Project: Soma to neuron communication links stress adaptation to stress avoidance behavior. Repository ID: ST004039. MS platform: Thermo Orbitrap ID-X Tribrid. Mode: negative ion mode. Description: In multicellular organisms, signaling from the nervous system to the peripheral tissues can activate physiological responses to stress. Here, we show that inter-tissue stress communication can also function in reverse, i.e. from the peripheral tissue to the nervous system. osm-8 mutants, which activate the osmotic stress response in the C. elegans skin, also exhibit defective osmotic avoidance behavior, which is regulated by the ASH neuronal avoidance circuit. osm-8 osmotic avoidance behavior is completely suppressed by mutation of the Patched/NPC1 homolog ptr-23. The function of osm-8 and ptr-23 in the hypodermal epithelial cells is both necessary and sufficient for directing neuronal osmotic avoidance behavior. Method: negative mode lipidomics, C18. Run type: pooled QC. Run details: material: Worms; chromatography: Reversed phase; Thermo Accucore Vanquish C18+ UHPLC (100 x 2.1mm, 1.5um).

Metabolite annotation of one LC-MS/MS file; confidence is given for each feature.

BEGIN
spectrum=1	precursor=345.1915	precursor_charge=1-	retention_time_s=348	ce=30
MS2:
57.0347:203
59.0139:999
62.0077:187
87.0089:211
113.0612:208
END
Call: Composition C17H29O7-; not identified further. Estimated probability 0.98.

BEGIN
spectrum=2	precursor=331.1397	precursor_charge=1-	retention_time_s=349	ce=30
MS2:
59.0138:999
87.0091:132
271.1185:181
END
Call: Composition C15H23O8-; not identified further. Estimated probability 0.99.

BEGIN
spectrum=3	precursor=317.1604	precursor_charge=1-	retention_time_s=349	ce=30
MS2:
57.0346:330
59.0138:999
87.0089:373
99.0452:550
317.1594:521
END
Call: Composition C15H25O7-; not identified further. Estimated probability 0.94.

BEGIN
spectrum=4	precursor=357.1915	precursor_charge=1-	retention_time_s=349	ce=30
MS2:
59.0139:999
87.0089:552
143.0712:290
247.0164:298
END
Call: Composition C18H29O7-; not identified further. Estimated probability 0.94.

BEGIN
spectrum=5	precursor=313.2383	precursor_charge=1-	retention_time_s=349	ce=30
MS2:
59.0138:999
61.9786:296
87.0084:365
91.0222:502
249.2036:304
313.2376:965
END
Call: Fragment formulas: 87.0084 C3H3O3-, 59.0138 C2H3O2-. Composition C18H33O4-; not identified further. Estimated probability 0.92.

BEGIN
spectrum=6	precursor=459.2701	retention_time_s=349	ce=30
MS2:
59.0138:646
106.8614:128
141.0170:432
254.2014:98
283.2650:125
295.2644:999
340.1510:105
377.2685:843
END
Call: No confident match or formula.

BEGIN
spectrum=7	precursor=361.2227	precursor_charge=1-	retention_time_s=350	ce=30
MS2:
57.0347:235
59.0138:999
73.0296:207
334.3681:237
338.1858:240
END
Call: Main product ions: 59.0138 C2H3O2-, 57.0347 C3H5O-. Composition C18H33O7-; not identified further. Estimated probability 0.98.

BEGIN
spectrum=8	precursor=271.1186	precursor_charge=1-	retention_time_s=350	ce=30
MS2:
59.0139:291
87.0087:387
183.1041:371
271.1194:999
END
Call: Peaks explained: 87.0087 C3H3O3-, 59.0139 C2H3O2-. Composition C13H19O6-; not identified further. Estimated probability 0.96.

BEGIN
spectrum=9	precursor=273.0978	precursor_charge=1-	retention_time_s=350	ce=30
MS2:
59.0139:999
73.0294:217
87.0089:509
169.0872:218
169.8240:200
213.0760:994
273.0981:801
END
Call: Fragment formulas: 213.0760 C10H13O5-, 87.0089 C3H3O3-, 59.0139 C2H3O2-. Composition C12H17O7-; not identified further. Estimated probability 0.99.

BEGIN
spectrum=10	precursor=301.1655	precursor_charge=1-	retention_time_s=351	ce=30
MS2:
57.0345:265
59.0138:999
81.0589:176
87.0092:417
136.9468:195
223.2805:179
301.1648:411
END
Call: Assigned ions: 87.0092 C3H3O3-, 59.0138 C2H3O2-, 57.0345 C3H5O-. Composition C15H25O6-; not identified further. Estimated probability 0.99.

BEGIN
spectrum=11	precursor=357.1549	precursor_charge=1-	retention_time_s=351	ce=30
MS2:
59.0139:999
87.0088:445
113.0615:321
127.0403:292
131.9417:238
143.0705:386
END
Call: Peaks explained: 143.0705 C7H11O3-, 127.0403 C6H7O3-, 113.0615 C6H9O2-, 87.0088 C3H3O3-, 59.0139 C2H3O2-. Composition C17H25O8-; not identified further. Estimated probability 0.95.

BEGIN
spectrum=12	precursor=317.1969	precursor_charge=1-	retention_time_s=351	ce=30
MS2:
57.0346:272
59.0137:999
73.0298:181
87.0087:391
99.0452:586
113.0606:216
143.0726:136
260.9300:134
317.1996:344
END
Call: Assigned ions: 113.0606 C6H9O2-, 99.0452 C5H7O2-, 87.0087 C3H3O3-, 73.0298 C3H5O2-, 59.0137 C2H3O2-, 57.0346 C3H5O-. Composition C16H29O6-; not identified further. Estimated probability 0.98.

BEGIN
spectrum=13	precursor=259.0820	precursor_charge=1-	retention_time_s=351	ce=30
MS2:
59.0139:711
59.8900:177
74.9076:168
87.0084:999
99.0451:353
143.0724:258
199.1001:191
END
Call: Composition C11H15O7-; not identified further. Estimated probability 0.99.

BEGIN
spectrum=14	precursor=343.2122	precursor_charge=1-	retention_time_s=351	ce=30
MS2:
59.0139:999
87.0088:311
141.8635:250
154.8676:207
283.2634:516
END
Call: Assigned ions: 87.0088 C3H3O3-, 59.0139 C2H3O2-. Composition C18H31O6-; not identified further. Estimated probability 0.92.

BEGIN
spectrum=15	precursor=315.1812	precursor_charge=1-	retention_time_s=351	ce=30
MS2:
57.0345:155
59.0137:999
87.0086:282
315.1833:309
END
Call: Composition C16H27O6-; not identified further. Estimated probability 0.99.

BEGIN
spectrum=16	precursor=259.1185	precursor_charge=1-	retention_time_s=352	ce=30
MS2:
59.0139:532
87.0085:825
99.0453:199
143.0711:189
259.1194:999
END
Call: Composition C12H19O6-; not identified further. Estimated probability 1.00.

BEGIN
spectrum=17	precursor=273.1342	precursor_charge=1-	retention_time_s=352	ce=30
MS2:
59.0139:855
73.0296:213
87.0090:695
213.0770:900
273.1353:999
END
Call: Fragment formulas: 213.0770 C10H13O5-, 87.0090 C3H3O3-, 73.0296 C3H5O2-, 59.0139 C2H3O2-. Composition C13H21O6-; not identified further. Estimated probability 0.99.

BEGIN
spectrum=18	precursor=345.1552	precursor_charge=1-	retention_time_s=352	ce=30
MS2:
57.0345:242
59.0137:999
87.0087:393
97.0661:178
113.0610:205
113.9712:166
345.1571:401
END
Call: Composition C16H25O8-; not identified further. Estimated probability 0.97.

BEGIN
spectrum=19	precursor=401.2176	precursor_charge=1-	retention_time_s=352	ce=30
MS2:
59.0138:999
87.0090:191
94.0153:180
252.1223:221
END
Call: Composition C20H33O8-; not identified further. Estimated probability 0.98.

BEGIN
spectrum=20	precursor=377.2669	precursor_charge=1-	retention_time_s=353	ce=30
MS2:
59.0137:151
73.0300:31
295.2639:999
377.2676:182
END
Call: Composition C21H38NaO4-; not identified further. Another ion of the same compound would help confirm this. Estimated probability 0.95.

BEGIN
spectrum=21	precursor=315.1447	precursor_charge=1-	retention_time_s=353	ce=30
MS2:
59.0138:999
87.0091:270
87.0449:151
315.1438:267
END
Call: Composition C15H23O7-; not identified further. Estimated probability 0.95.

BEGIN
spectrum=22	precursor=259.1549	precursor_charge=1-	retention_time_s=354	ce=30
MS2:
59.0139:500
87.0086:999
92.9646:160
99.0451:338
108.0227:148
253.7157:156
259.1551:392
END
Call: Fragments: 99.0451 C5H7O2-, 87.0086 C3H3O3-, 59.0139 C2H3O2-. Composition C13H23O5-; not identified further. Estimated probability 0.99.

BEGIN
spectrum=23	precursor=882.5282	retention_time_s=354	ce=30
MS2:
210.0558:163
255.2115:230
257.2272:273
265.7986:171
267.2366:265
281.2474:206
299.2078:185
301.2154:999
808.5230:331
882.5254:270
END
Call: No confident match or formula.

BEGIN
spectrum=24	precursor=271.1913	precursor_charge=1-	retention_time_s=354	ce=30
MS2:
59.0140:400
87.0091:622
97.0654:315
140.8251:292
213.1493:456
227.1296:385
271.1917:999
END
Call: Composition C15H27O4-; not identified further. Estimated probability 0.99.

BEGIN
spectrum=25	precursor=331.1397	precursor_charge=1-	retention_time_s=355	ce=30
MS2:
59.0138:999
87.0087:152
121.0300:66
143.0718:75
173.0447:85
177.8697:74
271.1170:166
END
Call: Composition C15H23O8-; not identified further. Estimated probability 0.99.

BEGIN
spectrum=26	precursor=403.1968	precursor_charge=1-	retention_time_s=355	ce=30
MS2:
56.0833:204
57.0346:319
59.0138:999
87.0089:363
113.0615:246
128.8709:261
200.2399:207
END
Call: Composition C19H31O9-; not identified further. Estimated probability 0.96.

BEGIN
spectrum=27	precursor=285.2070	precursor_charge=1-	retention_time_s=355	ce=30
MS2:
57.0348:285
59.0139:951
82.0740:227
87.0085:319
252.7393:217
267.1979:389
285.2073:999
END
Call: Composition C16H29O4-; not identified further. Estimated probability 0.99.

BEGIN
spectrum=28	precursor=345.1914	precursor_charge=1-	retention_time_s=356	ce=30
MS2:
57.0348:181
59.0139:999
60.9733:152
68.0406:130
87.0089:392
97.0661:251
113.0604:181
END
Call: Composition C17H29O7-; not identified further. Estimated probability 0.98.

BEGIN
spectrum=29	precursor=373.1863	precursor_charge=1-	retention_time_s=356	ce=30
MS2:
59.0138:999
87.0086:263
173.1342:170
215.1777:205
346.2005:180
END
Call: Main product ions: 173.1342 C13H17-, 87.0086 C3H3O3-, 59.0138 C2H3O2-. Composition C18H29O8-; not identified further. Estimated probability 0.97.

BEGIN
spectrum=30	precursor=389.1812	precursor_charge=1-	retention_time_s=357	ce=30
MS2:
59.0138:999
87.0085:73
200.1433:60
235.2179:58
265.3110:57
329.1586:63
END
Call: Composition C18H29O9-; not identified further. Estimated probability 0.98.
